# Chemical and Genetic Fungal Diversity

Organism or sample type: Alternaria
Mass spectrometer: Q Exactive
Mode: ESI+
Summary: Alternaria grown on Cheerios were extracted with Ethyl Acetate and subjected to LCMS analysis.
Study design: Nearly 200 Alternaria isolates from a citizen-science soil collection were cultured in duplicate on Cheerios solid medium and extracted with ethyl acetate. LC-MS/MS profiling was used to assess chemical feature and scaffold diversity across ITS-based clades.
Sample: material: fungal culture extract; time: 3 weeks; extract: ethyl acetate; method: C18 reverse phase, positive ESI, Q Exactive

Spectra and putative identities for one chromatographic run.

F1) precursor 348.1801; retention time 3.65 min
112.0393 10 C5H6NO2+
133.1012 8 C10H13+
140.0341 12 C6H6NO3+
154.0497 13 C7H8NO3+
164.0341 7 C8H6NO3+
182.0447 100 C8H8NO4+
302.1754 5 C18H24NO3+ (CH2O2 lost)
330.1697 85 C19H24NO4+ (H2O lost)
331.1727 11
348.1805 47 precursor
Call: Likely formula C19H25NO5 ([M+H]+, ion C19H26NO5+).

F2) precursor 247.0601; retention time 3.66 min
151.0389 9 C8H7O3+ (C5H4O2 lost)
163.0752 12 C10H11O2+ (C3O3 lost)
175.0753 94 C11H11O2+ (C2O3 lost)
191.0702 77 C11H11O3+ (C2O2 lost)
201.0545 7 C12H9O3+ (CH2O2 lost)
203.0702 54 C12H11O3+ (CO2 lost)
219.0650 100 C12H11O4+ (CO lost)
220.0685 6
229.0494 7 C13H9O4+ (H2O lost)
247.0600 65 precursor
Call: Ion formula C13H11O5+; adduct and structure open.

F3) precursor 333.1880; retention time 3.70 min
163.0725 100 C6H7N6+
177.0882 10 C7H9N6+
195.0988 14
207.0989 6
225.1093 41
239.1249 16 C9H15N6O2+ (C3H10O3 lost)
255.1128 8
293.0587 7
293.1720 30
315.0636 6
Call: Likely formula C12H24N6O5 ([M+H]+, ion C12H25N6O5+).
Candidates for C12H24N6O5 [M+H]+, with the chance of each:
  COCN(COC)c1nc(NCO)nc(N(COC)COC)n1 0.47
  COCNc1nc(N(CO)COC)nc(N(COC)COC)n1 0.30
  not listed 0.23

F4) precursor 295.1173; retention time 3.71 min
193.0495 17 C10H9O4+
203.1065 35 C13H15O2+ (C2H4O4 lost)
205.0857 12 C12H13O3+ (C3H6O3 lost)
213.0909 12 C14H13O2+ (CH6O4 lost)
217.0857 32 C13H13O3+ (C2H6O3 lost)
231.1014 29 C14H15O3+ (CH2O2 + H2O lost)
241.0857 100 C15H13O3+ (3 H2O lost)
259.0963 97 C15H15O4+ (2 H2O lost)
277.1068 53 C15H17O5+ (H2O lost)
295.1173 28 precursor
Call: Ion formula C15H19O6+; adduct and structure open.

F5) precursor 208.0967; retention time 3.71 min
55.0545 31 C4H7+
101.0597 64 C5H9O2+
108.0443 100 C6H6NO+
120.0807 39 C8H10N+ (C3H4O3 lost)
122.0599 34 C7H8NO+ (C4H6O2 lost)
150.0912 23 C9H12NO+ (C2H2O2 lost)
151.0388 32 C8H7O3+ (C3H7N lost)
162.0911 23 C10H12NO+ (CH2O2 lost)
180.1017 63 C10H14NO2+ (CO lost)
208.0966 37 precursor
Call: Ion formula C11H14NO3+; adduct and structure open.
Candidates, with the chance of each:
  5-[2-formyl-5-(hydroxymethyl)pyrrol-1-yl]pentanoic acid, O=Cc1ccc(CO)n1CCCCC(=O)O as [M+H-H2O]+ (in silico) 0.06
  CC(C)C1C(=O)OCc2ccc(C=O)n21 as [M+H]+ 0.06
  CC(CC(=O)O)Cn1c(C=O)ccc1CO as [M+H-H2O]+ (in silico) 0.03
  not listed 0.85

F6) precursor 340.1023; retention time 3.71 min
148.0391 9
219.0650 48 C12H11O4+
243.0650 18 C14H11O4+ (CH7NO4 lost)
245.0442 9 C13H9O5+ (C2H9NO3 lost)
261.0755 100 C14H13O5+ (CH5NO3 lost)
262.0788 8
263.0548 33 C13H11O6+ (C2H7NO2 lost)
269.0441 17 C15H9O5+ (H9NO3 lost)
305.0651 56 C15H13O7+ (H2O + NH3 lost)
323.0752 9 C15H15O8+ (NH3 lost)
Call: Ion formula C15H18NO8+; adduct and structure open.

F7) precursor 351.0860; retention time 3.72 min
190.0622 2
287.0699 8 C19H11O3+ (CH2O2 + H2O lost)
304.0726 14 C19H12O4+•
305.0799 10 C19H13O4+ (CH2O2 lost)
315.0647 14 C20H11O4+ (2 H2O lost)
316.0705 4
333.0752 100 C20H13O5+ (H2O lost)
334.0785 13
351.0857 54 precursor
Call: Ion formula C20H15O6+; adduct and structure open.

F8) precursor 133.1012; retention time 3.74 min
55.0545 3
79.0542 5 C6H7+ (C4H6 lost)
86.0963 2
91.0542 28 C7H7+ (C3H6 lost)
105.0699 88 C8H9+ (C2H4 lost)
106.0652 3
106.0732 5
131.0855 5
133.1011 100 precursor
Call: Ion formula C10H13+; adduct and structure open.

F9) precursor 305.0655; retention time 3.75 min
113.0596 19
138.0185 48
191.0701 27 C11H11O3+
213.0545 31 C13H9O3+ (C2H4O4 lost)
219.0650 100 C12H11O4+ (C3H2O3 lost)
243.0650 23 C14H11O4+ (CH2O3 lost)
261.0756 45 C14H13O5+ (CO2 lost)
263.0548 25 C13H11O6+ (C2H2O lost)
269.0442 21 C15H9O5+ (2 H2O lost)
286.1436 22
Call: Ion formula C15H13O7+; adduct and structure open. May be an in-source fragment of F6.

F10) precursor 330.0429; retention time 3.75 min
163.0726 5
172.0968 4
254.0269 5 C14H8NO2S+ (C2H4O3 lost)
271.0299 9 C14H9NO3S+•
274.0531 6 C14H12NO3S+ (C2O2 lost)
286.0512 5
302.0479 6 C15H12NO4S+ (CO lost)
312.0322 7 C16H10NO4S+ (H2O lost)
315.0193 27 C15H9NO5S+•
330.0428 100 precursor
Call: Likely formula C16H11NO5S ([M+H]+, ion C16H12NO5S+).

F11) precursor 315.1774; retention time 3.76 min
163.0725 100 C6H7N6+
164.0771 3
177.0882 17
207.0988 6
209.1144 8 C8H13N6O+
239.1250 17 C9H15N6O2+ (C3H8O2 lost)
Call: Ion formula C12H23N6O4+; adduct and structure open. This ion alone may not settle the call.

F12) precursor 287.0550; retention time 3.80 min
113.0596 6
138.0185 2
152.1069 3
163.0725 6
213.0545 4 C13H9O3+ (C2H2O3 lost)
241.0493 7 C14H9O4+ (CH2O2 lost)
254.0208 2
259.0599 19 C14H11O5+ (CO lost)
269.0442 12 C15H9O5+ (H2O lost)
287.0548 100 precursor
Call: Ion formula C15H11O6+; adduct and structure open.

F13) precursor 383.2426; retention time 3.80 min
121.1011 35 C9H13+
123.0439 52 C7H7O2+
141.0545 32 C7H9O3+
147.1167 28 C11H15+
189.1636 62 C14H21+
221.1168 30 C13H17O3+
272.0677 61
311.2001 33 C21H27O2+ (H8O4 lost)
329.2106 100 C21H29O3+ (3 H2O lost)
347.2211 57 C21H31O4+ (2 H2O lost)
Call: Likely formula C21H34O6 ([M+H]+, ion C21H35O6+). Class: Prenol lipids.

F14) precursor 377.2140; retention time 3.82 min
163.0725 45 C6H7N6+
177.0882 100 C7H9N6+
178.0925 4
207.0988 100 C8H11N6O+
208.1020 4
239.1250 16
253.1405 6
269.1356 21
283.1512 29 C11H19N6O3+ (C3H10O3 lost)
284.1536 2
Call: C14H28N6O6, [M+H]+, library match (level 2). SMILES COCN(CO)c1nc(N(COC)COC)nc(N(COC)COC)n1

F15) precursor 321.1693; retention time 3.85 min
121.1011 36 C9H13+
123.0439 51 C7H7O2+
163.1116 100 C11H15O+
181.1222 67 C11H17O2+
231.0650 45
257.1534 36 C17H21O2+ (CH2O2 + H2O lost)
267.1377 55 C18H19O2+ (3 H2O lost)
285.1482 78 C18H21O3+ (2 H2O lost)
303.1587 80 C18H23O4+ (H2O lost)
321.1692 90 precursor
Call: Likely formula C18H24O5 ([M+H]+, ion C18H25O5+).
Candidates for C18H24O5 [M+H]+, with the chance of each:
  CC12CCC3C(CCC4(O)C(O)C(=O)C=CC34O)C1CCC2=O 0.04
  Tricycloalternarene L, CC(CCC(=O)O)C1=CCC2(C)OC3=C(CC12)C(=O)CCC3O 0.03
  Tricycloalternarene a, CC(CCC(=O)O)C1=CCC2(C)OC3=C(CC12)C(=O)C(O)CC3 0.03
  not listed 0.90

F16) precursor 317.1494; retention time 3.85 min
109.1012 5 C8H13+
118.1225 5
120.0807 15 C8H10N+
148.0756 100 C9H10NO+
149.0791 5
180.1019 4 C10H14NO2+
252.1957 4
257.0798 4 C15H13O4+ (C2H8N2 lost)
262.1800 8
299.1387 12 C17H19N2O3+ (H2O lost)
Call: Best ion formula, uncertain: C17H21N2O4+.

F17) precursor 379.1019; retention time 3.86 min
229.0857 36 C14H13O3+
231.0650 26 C13H11O4+
255.0650 74 C15H11O4+
269.0807 100 C16H13O4+
273.0756 55 C15H13O5+
281.0806 35 C17H13O4+ (CH6O5 lost)
297.0754 49 C17H13O5+ (CH6O4 lost)
325.0702 25 C18H13O6+ (3 H2O lost)
343.0806 76 C18H15O7+ (2 H2O lost)
361.0914 28 C18H17O8+ (H2O lost)
Call: Likely formula C18H18O9 ([M+H]+, ion C18H19O9+).
Candidates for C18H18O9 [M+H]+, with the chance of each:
  Alternatain C, COc1cc(O)c2c(c1)C1=CC3OC(O)(C(=O)O)CC3(O)CC1(C)OC2=O 0.38
  not listed 0.62

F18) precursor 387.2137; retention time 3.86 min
163.0363 1
247.1666 48 C14H24NaO2+
248.1700 5
369.0899 1
387.2134 100 precursor
Call: Likely formula C21H32O5 ([M+Na]+, ion C21H32NaO5+).
Candidates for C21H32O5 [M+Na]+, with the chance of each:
  Talarolutin B, CC1CC(=O)C2=C(O1)OC1(C)CCC3C(C)(C)C(O)CC(O)C3(C)C1C2 0.22
  Tricycloalternarene 6a, CC(CCC(O)C(C)(C)O)C1=CCC2(C)OC3=C(CC12)C(=O)CCC3O 0.11
  Tricycloalternarene E, CC(CO)CCCC(C)C1=CCC2(C)OC3=C(CC12O)C(=O)C(O)CC3 0.11
  Tricycloalternarene 6b, CC(CCC(O)C(C)(C)O)C1=CCC2(C)OC3=C(CC12)C(=O)C(O)CC3 0.08
  not listed 0.48

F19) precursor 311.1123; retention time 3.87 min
108.0443 29
156.0113 71
156.0766 73
217.0857 25 C13H13O3+ (C2H6O4 lost)
229.0858 26 C14H13O3+ (CH6O4 lost)
231.1014 55 C14H15O3+ (CH4O4 lost)
233.0807 42 C13H13O4+ (C2H6O3 lost)
257.0807 28 C15H13O4+ (3 H2O lost)
275.0913 100 C15H15O5+ (2 H2O lost)
293.1019 67 C15H17O6+ (H2O lost)
Call: Likely formula C15H18O7 ([M+H]+, ion C15H19O7+).

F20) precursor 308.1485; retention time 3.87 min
81.0699 48 C6H9+
120.0807 46 C8H10N+
152.0341 45 C7H6NO3+
165.0909 54 C10H13O2+
170.0447 41 C7H8NO4+
188.0553 100 C7H10NO5+
246.1124 70 C14H16NO3+ (C2H6O2 lost)
264.1229 71 C14H18NO4+ (C2H4O lost)
290.1385 56 C16H20NO4+ (H2O lost)
308.1492 62 precursor
Call: Ion formula C16H22NO5+; adduct and structure open.

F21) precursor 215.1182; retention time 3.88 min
130.0651 30 C9H8N+ (C4H7NO lost)
156.0806 100 C11H10N+ (C2H5NO lost)
159.0803 7 C11H11O+ (C2H4N2 lost)
171.1167 8
172.0973 14
173.1075 64 C11H13N2+ (C2H2O lost)
173.1323 7
187.0752 41
197.1324 9
215.1184 11 precursor
Call: Likely formula C13H14N2O ([M+H]+, ion C13H15N2O+).

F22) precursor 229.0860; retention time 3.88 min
169.0645 3 C12H9O+ (C2H4O2 lost)
173.0959 2 C12H13O+ (C2O2 lost)
186.0674 2
197.0596 4 C13H9O2+ (CH4O lost)
198.0672 4 C13H10O2+•
201.0908 24 C13H13O2+ (CO lost)
202.0941 2
211.0751 12 C14H11O2+ (H2O lost)
214.0621 4 C13H10O3+•
229.0855 100 precursor
Call: Ion formula C14H13O3+; adduct and structure open.

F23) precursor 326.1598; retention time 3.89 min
81.0699 59 C6H9+
144.0654 56 C6H10NO3+
165.0909 60 C10H13O2+
188.0552 96 C7H10NO5+
200.0916 66 C9H14NO4+
246.1123 65 C14H16NO3+ (C2H8O3 lost)
272.1280 60 C16H18NO3+ (3 H2O lost)
280.1541 81 C15H22NO4+ (CH2O2 lost)
290.1385 100 C16H20NO4+ (2 H2O lost)
308.1489 92 C16H22NO5+ (H2O lost)
Call: Likely formula C16H23NO6 ([M+H]+, ion C16H24NO6+).

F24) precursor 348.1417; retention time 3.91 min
107.0855 6 C8H11+
123.0440 7 C7H7O2+
133.1012 8 C10H13+
182.0446 42 C8H8NO4+
189.1638 10 C14H21+
210.0372 9 C7H9NNaO5+
304.1153 19 C14H19NNaO5+ (C2H4O lost)
329.2109 11
330.1697 31
348.1411 100 precursor
Call: Likely formula C16H23NO6 ([M+Na]+, ion C16H23NNaO6+).

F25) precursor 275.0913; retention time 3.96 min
198.0674 5
201.0909 11 C13H13O2+ (C2H2O3 lost)
211.0752 8 C14H11O2+ (CH2O2 + H2O lost)
213.0909 5 C14H13O2+ (CH2O3 lost)
229.0857 17 C14H13O3+ (CH2O2 lost)
231.1013 4
239.0700 20 C15H11O3+ (2 H2O lost)
257.0806 100 C15H13O4+ (H2O lost)
258.0840 8
275.0912 24 precursor
Call: Ion formula C15H15O5+; adduct and structure open. Class: Benzopyrans.

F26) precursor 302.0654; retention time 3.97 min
231.0649 17 C13H11O4+ (C2HNO2 lost)
240.0652 13 C14H10NO3+ (CH2O3 lost)
256.0602 6 C14H10NO4+ (CH2O2 lost)
258.0758 10 C14H12NO4+ (CO2 lost)
261.0762 6
276.0864 22
284.0550 99 C15H10NO5+ (H2O lost)
285.0583 9
285.0866 15
302.0654 100 precursor
Call: Likely formula C15H11NO6 ([M+H]+, ion C15H12NO6+).

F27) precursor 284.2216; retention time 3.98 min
55.0545 10 C4H7+
69.0699 12 C5H9+
81.0698 22 C6H9+
83.0855 30 C6H11+
118.1225 22 C6H16NO+
123.1167 86 C9H15+
141.1273 100 C9H17O+
167.1065 12 C10H15O2+
177.0882 13
284.2216 44 precursor
Call: Likely formula C16H29NO3 ([M+H]+, ion C16H30NO3+).

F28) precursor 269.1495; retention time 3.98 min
84.0807 7 C5H10N+
96.0807 29 C6H10N+
98.0963 4 C6H12N+
167.1541 7 C10H19N2+
195.1490 65 C11H19N2O+ (C2H2O3 lost)
223.1439 44 C12H19N2O2+ (CH2O2 lost)
225.0309 9
241.1544 100 C12H21N2O3+ (CO lost)
242.1578 7
269.1494 30 precursor
Call: Ion formula C13H21N2O4+; adduct and structure open.

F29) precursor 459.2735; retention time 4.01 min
235.0598 16 C12H11O5+
247.0598 10 C13H11O5+
259.0598 13 C14H11O5+
327.1950 36 C21H27O3+
405.2417 31 C27H33O3+ (3 H2O lost)
423.2523 100 C27H35O4+ (2 H2O lost)
424.2557 20
441.2626 59 C27H37O5+ (H2O lost)
442.2661 12
459.2736 40 precursor
Call: Ion formula C27H39O6+; adduct and structure open.

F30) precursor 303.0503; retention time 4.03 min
113.0596 26
186.0548 14
231.0649 98 C13H11O4+ (C2O3 lost)
240.0651 11
257.0442 33 C14H9O5+ (CH2O2 lost)
258.0757 10
276.0862 18
284.0551 15
285.0863 11
303.0494 100 precursor
Call: Ion formula C15H11O7+; adduct and structure open.

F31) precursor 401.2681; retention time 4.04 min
81.0698 71 C6H9+
93.0698 75 C7H9+
95.0854 100 C7H11+
107.0854 77 C8H11+
109.1011 70 C8H13+
119.0855 53 C9H11+
121.1011 60 C9H13+
133.1011 57 C10H13+
383.2575 55 C25H35O3+ (H2O lost)
401.2685 72 precursor
Call: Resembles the [M+H]+ spectrum of terpestacin (CC1=CCC2(C)C(=O)C(=O)C(=C(C)CO)C2CCC(C)C(O)CCC(C)=CCC1, m/z 403.2843); the precursor differs by -H2. Formula C25H36O4, [M+H]+. Most simply two fewer hydrogens (one more ring or double bond), position undetermined. The formula is firmer than the structure.

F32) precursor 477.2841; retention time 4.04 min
85.0629 31
113.0574 29
293.1893 13
311.2001 25 C21H27O2+
405.2416 35 C27H33O3+ (H8O4 lost)
423.2522 56 C27H35O4+ (3 H2O lost)
441.2625 100 C27H37O5+ (2 H2O lost)
442.2661 18
459.2731 57 C27H39O6+ (H2O lost)
477.2846 92 precursor
Call: Ion formula C27H41O7+; adduct and structure open.

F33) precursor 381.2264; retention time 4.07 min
81.0699 78 C6H9+
119.0855 71 C9H11+
121.1011 74 C9H13+
123.0440 70 C7H7O2+
145.1011 99 C11H13+
187.1481 84 C14H19+
327.1951 73 C21H27O3+ (3 H2O lost)
345.2052 100 C21H29O4+ (2 H2O lost)
363.2160 97 C21H31O5+ (H2O lost)
381.2236 69 precursor
Call: Ion formula C21H33O6+; adduct and structure open. Class: Prenol lipids.

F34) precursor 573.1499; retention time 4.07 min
338.0656 5 C18H12NO6+
451.1040 5
466.1282 29 C28H20NO6+
479.0993 4
494.1234 8 C29H20NO7+ (CH5NO3 lost)
510.1181 10 C29H20NO8+ (CH5NO2 lost)
512.1342 9 C29H22NO8+ (CH3NO2 lost)
538.1130 18 C30H20NO9+ (H2O + NH3 lost)
556.1230 100 C30H22NO10+ (NH3 lost)
557.1260 16
Call: Likely formula C30H21NO10 ([M+NH4]+, ion C30H25N2O10+).

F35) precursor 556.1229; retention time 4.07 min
438.1353 7
451.1039 10 C27H17NO6+•
464.1150 7
466.1281 44 C28H20NO6+ (C2H2O4 lost)
467.1335 7
494.1233 11 C29H20NO7+ (CH2O3 lost)
510.1180 12 C29H20NO8+ (CH2O2 lost)
512.1343 10 C29H22NO8+ (CO2 lost)
538.1130 16 C30H20NO9+ (H2O lost)
556.1230 100 precursor
Call: Likely formula C30H21NO10 ([M+H]+, ion C30H22NO10+).

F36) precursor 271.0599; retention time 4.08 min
169.0645 5 C12H9O+
197.0596 8 C13H9O2+ (C2H2O3 lost)
200.0466 6 C12H8O3+•
212.0466 16 C13H8O3+•
215.0700 43 C13H11O3+ (C2O2 lost)
225.0544 6 C14H9O3+ (CH2O2 lost)
227.0700 16 C14H11O3+ (CO2 lost)
243.0650 39 C14H11O4+ (CO lost)
245.0807 9
271.0598 100 precursor
Call: Ion formula C15H11O5+; adduct and structure open.

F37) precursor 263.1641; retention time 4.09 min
95.0491 22 C6H7O+
105.0698 12 C8H9+
133.1011 11 C10H13+
147.1167 30 C11H15+
151.0752 38 C9H11O2+
175.1116 12 C12H15O+ (C4H8O2 lost)
195.1014 13 C11H15O3+ (C5H8 lost)
203.1064 18 C13H15O2+ (C3H8O lost)
245.1534 23 C16H21O2+ (H2O lost)
263.1637 100 precursor
Call: Ion formula C16H23O3+; adduct and structure open.

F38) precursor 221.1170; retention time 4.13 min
107.0854 18 C8H11+
119.0490 17 C8H7O+
119.0854 17 C9H11+
121.0647 38 C8H9O+
133.1011 19 C10H13+ (C3H4O3 lost)
147.1167 68 C11H15+ (C2H2O3 lost)
175.1116 100 C12H15O+ (CH2O2 lost)
178.1223 19
203.1064 17 C13H15O2+ (H2O lost)
221.1166 57 precursor
Call: Ion formula C13H17O3+; adduct and structure open.
